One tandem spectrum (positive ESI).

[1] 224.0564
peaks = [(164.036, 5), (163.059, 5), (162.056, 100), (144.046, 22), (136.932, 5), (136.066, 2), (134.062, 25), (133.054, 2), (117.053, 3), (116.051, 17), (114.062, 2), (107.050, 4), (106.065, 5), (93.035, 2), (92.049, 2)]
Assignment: Level 4: C10H9NO5 | [M+H]+. Eluted at 0.5 min.
Annotated peaks: 106.065 C7H8N+ loss of C3H2O5 | 116.051 C8H6N+ loss of C2H4O5 | 134.062 C8H8NO+ loss of C2H2O4 | 144.046 C9H6NO+ loss of CH4O4 | 162.056 C9H8NO2+ loss of CH2O3 | 164.036 C8H6NO3+ loss of C2H4O2

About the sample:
Species: Homo sapiens
Instrument: maXis
Preparation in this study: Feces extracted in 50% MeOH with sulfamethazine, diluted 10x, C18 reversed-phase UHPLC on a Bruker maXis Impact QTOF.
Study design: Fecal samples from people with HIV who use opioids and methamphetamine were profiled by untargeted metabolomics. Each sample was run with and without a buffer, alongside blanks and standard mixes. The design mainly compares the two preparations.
Extract: 50% methanol
Clinical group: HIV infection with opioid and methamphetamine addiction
Method: C18 RP-UHPLC, Bruker maXis Impact
Treatment: with buffer
Material: feces
Study: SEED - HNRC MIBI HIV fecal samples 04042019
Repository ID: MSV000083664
